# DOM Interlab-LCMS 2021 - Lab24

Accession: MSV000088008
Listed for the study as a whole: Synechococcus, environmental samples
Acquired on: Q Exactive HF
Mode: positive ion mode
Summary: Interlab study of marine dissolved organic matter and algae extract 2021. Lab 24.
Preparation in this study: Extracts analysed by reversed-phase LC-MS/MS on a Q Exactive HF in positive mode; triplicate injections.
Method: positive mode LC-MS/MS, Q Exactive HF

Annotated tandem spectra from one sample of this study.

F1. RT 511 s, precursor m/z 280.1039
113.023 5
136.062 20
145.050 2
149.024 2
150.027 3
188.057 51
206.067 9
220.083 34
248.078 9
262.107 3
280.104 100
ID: Likely formula C11H13N5O4 ([M+H]+, ion C11H14N5O4+). Class: Carboxylic acids and derivatives.
Assigned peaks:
- 280.104: C11H14N5O4+ precursor
- 248.078: C10H10N5O3+ (loss of CH4O)
- 220.083: C9H10N5O2+ (loss of C2H4O2)
- 206.067: C8H8N5O2+ (loss of C3H6O2)
- 188.057: C8H6N5O+ (loss of C3H8O3)
- 149.024: C8H5O3+ (loss of C3H9N5O)
- 136.062: C5H6N5+ (loss of C6H8O4)
- 113.023: C5H5O3+ (loss of C6H9N5O)
Structure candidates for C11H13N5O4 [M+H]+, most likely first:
- COC(=O)CC(Nc1ncnc2nc[nH]c12)C(=O)OC (in silico), p=0.17
- other, p=0.83

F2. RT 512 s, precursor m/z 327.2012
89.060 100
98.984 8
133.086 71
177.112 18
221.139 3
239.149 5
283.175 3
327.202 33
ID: Ion formula C14H31O8+; adduct and structure open.
Assigned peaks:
- 327.202: C14H31O8+ precursor
- 239.149: C10H23O6+ (loss of C4H8O2)
- 177.112: C8H17O4+ (loss of C6H14O4)
- 133.086: C6H13O3+ (loss of C8H18O5)
- 89.060: C4H9O2+

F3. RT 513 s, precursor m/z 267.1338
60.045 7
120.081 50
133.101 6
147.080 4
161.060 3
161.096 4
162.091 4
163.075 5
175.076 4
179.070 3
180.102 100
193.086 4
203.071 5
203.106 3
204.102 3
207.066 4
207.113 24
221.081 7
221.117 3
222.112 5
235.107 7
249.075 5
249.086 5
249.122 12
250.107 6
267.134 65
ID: Likely formula C13H18N2O4 ([M+H]+, ion C13H19N2O4+). Class: Carboxylic acids and derivatives.
Assigned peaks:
- 267.134: C13H19N2O4+ precursor
- 250.107: C13H16NO4+ (loss of NH3)
- 235.107: C12H15N2O3+ (loss of CH4O)
- 222.112: C12H16NO3+ (loss of CH3NO)
- 221.081: C12H13O4+ (loss of CH6N2)
- 207.113: C11H15N2O2+ (loss of C2H4O2)
- 207.066: C11H11O4+ (loss of C2H8N2)
- 203.071: C12H11O3+ (loss of CH8N2O)
- 180.102: C10H14NO2+ (loss of C3H5NO2)
- 175.076: C11H11O2+ (loss of C2H8N2O2)
- 163.075: C10H11O2+ (loss of C3H8N2O2)
- 161.096: C11H13O+ (loss of C2H6N2O3)
- 133.101: C10H13+ (loss of C3H6N2O4)
- 120.081: C8H10N+ (loss of C5H9NO4)
- 60.045: C2H6NO+
Structure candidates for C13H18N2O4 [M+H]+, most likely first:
- COC(=O)C(Cc1ccccc1)NC(=O)C(N)CO (in silico), p=0.19
- COC(=O)C(Cc1ccccc1)NC(=O)C(O)CN, p=0.04
- other, p=0.77

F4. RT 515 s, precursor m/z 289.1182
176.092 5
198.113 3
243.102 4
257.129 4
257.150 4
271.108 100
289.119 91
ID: Ion formula C15H17N2O4+; adduct and structure open.
Assigned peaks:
- 289.119: C15H17N2O4+ precursor
- 271.108: C15H15N2O3+ (loss of H2O)

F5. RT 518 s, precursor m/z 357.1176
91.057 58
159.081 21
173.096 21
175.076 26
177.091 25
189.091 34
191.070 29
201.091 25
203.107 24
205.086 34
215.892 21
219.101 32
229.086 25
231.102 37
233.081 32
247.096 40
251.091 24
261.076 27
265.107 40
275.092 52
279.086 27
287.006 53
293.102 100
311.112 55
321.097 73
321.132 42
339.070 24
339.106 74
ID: Likely formula C16H20O9 ([M+H]+, ion C16H21O9+).
Assigned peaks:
- 321.097: C16H17O7+ (loss of 2 H2O)
- 293.102: C15H17O6+ (loss of CH2O2 + H2O)
- 279.086: C14H15O6+ (loss of C2H6O3)
- 275.092: C15H15O5+ (loss of CH6O4)
- 265.107: C14H17O5+ (loss of C2H4O4)
- 261.076: C14H13O5+ (loss of C2H8O4)
- 251.091: C13H15O5+ (loss of C3H6O4)
- 247.096: C14H15O4+ (loss of C2H6O5)
- 233.081: C13H13O4+ (loss of C3H8O5)
- 231.102: C14H15O3+ (loss of C2H6O6)
- 229.086: C14H13O3+ (loss of C2H8O6)
- 219.101: C13H15O3+ (loss of C3H6O6)
- 205.086: C12H13O3+ (loss of C4H8O6)
- 203.107: C13H15O2+ (loss of C3H6O7)
- 201.091: C13H13O2+ (loss of C3H8O7)
- 191.070: C11H11O3+ (loss of C5H10O6)
- 189.091: C12H13O2+ (loss of C4H8O7)
- 177.091: C11H13O2+ (loss of C5H8O7)
- 175.076: C11H11O2+ (loss of C5H10O7)
- 173.096: C12H13O+ (loss of C4H8O8)
- 159.081: C11H11O+ (loss of C5H10O8)
Structure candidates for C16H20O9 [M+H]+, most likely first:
- Veranisatin B, COC(=O)C1(O)C2CC3(C(C)CCC3(O)C13COC3=O)C(O)C(=O)O2, p=0.10
- other, p=0.90

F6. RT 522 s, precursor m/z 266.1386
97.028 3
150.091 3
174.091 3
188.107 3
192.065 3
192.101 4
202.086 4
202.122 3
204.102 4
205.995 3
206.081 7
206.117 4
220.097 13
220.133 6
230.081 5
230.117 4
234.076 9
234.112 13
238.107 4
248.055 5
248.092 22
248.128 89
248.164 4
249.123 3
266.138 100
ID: Ion formula C14H20NO4+; adduct and structure open.
Assigned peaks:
- 266.138: C14H20NO4+ precursor
- 248.128: C14H18NO3+ (loss of H2O)
- 238.107: C12H16NO4+ (loss of C2H4)
- 234.112: C13H16NO3+ (loss of CH4O)
- 230.117: C14H16NO2+ (loss of 2 H2O)
- 220.133: C13H18NO2+ (loss of CH2O2)
- 220.097: C12H14NO3+ (loss of C2H6O)
- 206.081: C11H12NO3+ (loss of C3H8O)
- 204.102: C12H14NO2+ (loss of C2H6O2)
- 202.086: C12H12NO2+ (loss of C2H8O2)
- 192.101: C11H14NO2+ (loss of C3H6O2)

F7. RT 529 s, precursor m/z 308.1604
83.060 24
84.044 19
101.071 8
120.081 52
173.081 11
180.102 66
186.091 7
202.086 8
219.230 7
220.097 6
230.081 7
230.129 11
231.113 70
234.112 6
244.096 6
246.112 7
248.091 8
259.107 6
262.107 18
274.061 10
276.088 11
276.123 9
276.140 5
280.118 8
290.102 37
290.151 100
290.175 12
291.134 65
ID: Likely formula C15H21N3O4 ([M+H]+, ion C15H22N3O4+).
Assigned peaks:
- 291.134: C15H19N2O4+ (loss of NH3)
- 290.151: C15H20N3O3+ (loss of H2O)
- 262.107: C14H16NO4+ (loss of CH6N2)
- 259.107: C14H15N2O3+ (loss of CH7NO)
- 248.091: C13H14NO4+ (loss of C2H8N2)
- 246.112: C14H16NO3+ (loss of CH6N2O)
- 234.112: C13H16NO3+ (loss of C2H6N2O)
- 231.113: C13H15N2O2+ (loss of C2H7NO2)
- 230.129: C13H16N3O+ (loss of C2H6O3)
- 230.081: C13H12NO3+ (loss of C2H10N2O)
- 220.097: C12H14NO3+ (loss of C3H8N2O)
- 202.086: C12H12NO2+ (loss of C3H10N2O2)
- 186.091: C12H12NO+ (loss of C3H10N2O3)
- 180.102: C10H14NO2+ (loss of C5H8N2O2)
- 173.081: C8H13O4+ (loss of C7H9N3)
- 120.081: C8H10N+ (loss of C7H12N2O4)
- 101.071: C4H9N2O+
- 84.044: C4H6NO+
- 83.060: C4H7N2+
Structure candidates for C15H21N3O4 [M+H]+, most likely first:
- COC(=O)C(Cc1ccccc1)NC(=O)C(N)CCC(N)=O (in silico), p=0.16
- other, p=0.84

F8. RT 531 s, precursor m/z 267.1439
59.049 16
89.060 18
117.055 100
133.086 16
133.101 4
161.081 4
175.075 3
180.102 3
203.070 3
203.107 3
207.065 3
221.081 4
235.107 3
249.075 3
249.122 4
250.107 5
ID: Likely formula C11H22O7 ([M+H]+, ion C11H23O7+). Class: Carboxylic acids and derivatives.
Assigned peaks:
- 161.081: C7H13O4+ (loss of C4H10O3)
- 133.101: C10H13+ (loss of CH10O7)
- 133.086: C6H13O3+ (loss of C5H10O4)
- 117.055: C5H9O3+ (loss of C6H14O4)
- 89.060: C4H9O2+ (loss of C7H14O5)
- 59.049: C3H7O+
Structure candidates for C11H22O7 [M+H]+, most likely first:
- COC(=O)COCCOCCOCCOCCO, p=0.22
- other, p=0.78

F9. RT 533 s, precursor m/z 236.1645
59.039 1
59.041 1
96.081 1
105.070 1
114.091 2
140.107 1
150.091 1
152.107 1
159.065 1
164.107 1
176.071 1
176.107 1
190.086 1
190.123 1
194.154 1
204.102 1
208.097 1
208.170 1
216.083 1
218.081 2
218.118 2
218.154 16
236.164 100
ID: Ion formula C14H22NO2+; adduct and structure open.
Assigned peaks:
- 236.164: C14H22NO2+ precursor
- 218.154: C14H20NO+ (loss of H2O)
- 208.170: C13H22NO+ (loss of CO)
- 194.154: C12H20NO+ (loss of C2H2O)
- 190.123: C12H16NO+ (loss of C2H6O)
- 176.107: C11H14NO+ (loss of C3H8O)
- 164.107: C10H14NO+ (loss of C4H8O)
- 152.107: C9H14NO+ (loss of C5H8O)
- 114.091: C6H12NO+ (loss of C8H10O)
- 105.070: C8H9+ (loss of C6H13NO2)

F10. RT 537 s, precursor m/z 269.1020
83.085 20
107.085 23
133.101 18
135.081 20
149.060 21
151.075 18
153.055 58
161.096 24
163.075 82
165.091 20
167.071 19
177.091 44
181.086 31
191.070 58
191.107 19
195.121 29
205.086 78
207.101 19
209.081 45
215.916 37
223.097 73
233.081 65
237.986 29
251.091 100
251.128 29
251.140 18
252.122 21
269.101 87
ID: Likely formula C13H16O6 ([M+H]+, ion C13H17O6+).
Assigned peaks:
- 269.101: C13H17O6+ precursor
- 251.091: C13H15O5+ (loss of H2O)
- 233.081: C13H13O4+ (loss of 2 H2O)
- 223.097: C12H15O4+ (loss of CH2O2)
- 209.081: C11H13O4+ (loss of C2H4O2)
- 207.101: C12H15O3+ (loss of CH2O3)
- 205.086: C12H13O3+ (loss of CH2O2 + H2O)
- 191.107: C12H15O2+ (loss of CH2O4)
- 191.070: C11H11O3+ (loss of C2H6O3)
- 181.086: C10H13O3+ (loss of C3H4O3)
- 177.091: C11H13O2+ (loss of C2H4O4)
- 167.071: C9H11O3+ (loss of C4H6O3)
- 165.091: C10H13O2+ (loss of C3H4O4)
- 163.075: C10H11O2+ (loss of C3H6O4)
- 161.096: C11H13O+ (loss of C2H4O5)
- 153.055: C8H9O3+ (loss of C5H8O3)
- 151.075: C9H11O2+ (loss of C4H6O4)
- 149.060: C9H9O2+ (loss of C4H8O4)
- 135.081: C9H11O+ (loss of C4H6O5)
- 133.101: C10H13+ (loss of C3H4O6)
- 107.085: C8H11+ (loss of C5H6O6)
- 83.085: C6H11+ (loss of C7H6O6)

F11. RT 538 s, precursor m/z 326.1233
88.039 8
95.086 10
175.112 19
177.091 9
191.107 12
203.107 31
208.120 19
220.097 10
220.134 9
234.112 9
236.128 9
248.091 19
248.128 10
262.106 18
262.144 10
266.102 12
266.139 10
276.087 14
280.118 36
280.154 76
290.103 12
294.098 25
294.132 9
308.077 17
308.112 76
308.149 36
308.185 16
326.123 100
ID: Ion formula C15H20NO7+; adduct and structure open.
Assigned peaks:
- 326.123: C15H20NO7+ precursor
- 308.112: C15H18NO6+ (loss of H2O)
- 294.098: C14H16NO6+ (loss of CH4O)
- 290.103: C15H16NO5+ (loss of 2 H2O)
- 280.118: C14H18NO5+ (loss of CH2O2)
- 276.087: C14H14NO5+ (loss of CH6O2)
- 266.102: C13H16NO5+ (loss of C2H4O2)
- 248.128: C14H18NO3+ (loss of CH2O4)
- 236.128: C13H18NO3+ (loss of C2H2O4)
- 234.112: C13H16NO3+ (loss of C2H4O4)
- 220.134: C13H18NO2+ (loss of C2H2O5)
- 220.097: C12H14NO3+ (loss of C3H6O4)
- 203.107: C13H15O2+ (loss of C2H5NO5)
- 191.107: C12H15O2+ (loss of C3H5NO5)
- 177.091: C11H13O2+ (loss of C4H7NO5)
- 175.112: C12H15O+ (loss of C3H5NO6)
- 95.086: C7H11+
- 88.039: C3H6NO2+

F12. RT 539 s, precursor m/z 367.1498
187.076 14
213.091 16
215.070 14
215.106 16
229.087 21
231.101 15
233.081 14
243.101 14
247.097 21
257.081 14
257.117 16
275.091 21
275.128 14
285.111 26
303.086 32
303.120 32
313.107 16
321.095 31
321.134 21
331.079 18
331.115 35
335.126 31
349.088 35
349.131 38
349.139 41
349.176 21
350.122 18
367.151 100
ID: Ion formula C17H23N2O7+; adduct and structure open. Another ion of the same compound would help confirm this.
Assigned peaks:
- 367.151: C17H23N2O7+ precursor
- 349.139: C17H21N2O6+ (loss of H2O)
- 303.086: C16H15O6+ (loss of CH8N2O)
- 275.128: C16H19O4+ (loss of CH4N2O3)
- 275.091: C15H15O5+ (loss of C2H8N2O2)
- 257.117: C16H17O3+ (loss of CH6N2O4)
- 257.081: C15H13O4+ (loss of C2H10N2O3)
- 247.097: C14H15O4+ (loss of C3H8N2O3)
- 243.101: C15H15O3+ (loss of C2H8N2O4)
- 233.081: C13H13O4+ (loss of C4H10N2O3)
- 231.101: C14H15O3+ (loss of C3H8N2O4)
- 229.087: C14H13O3+ (loss of C3H10N2O4)
- 215.106: C14H15O2+ (loss of C3H8N2O5)
- 215.070: C13H11O3+ (loss of C4H12N2O4)
- 213.091: C14H13O2+ (loss of C3H10N2O5)
- 187.076: C12H11O2+ (loss of C5H12N2O5)
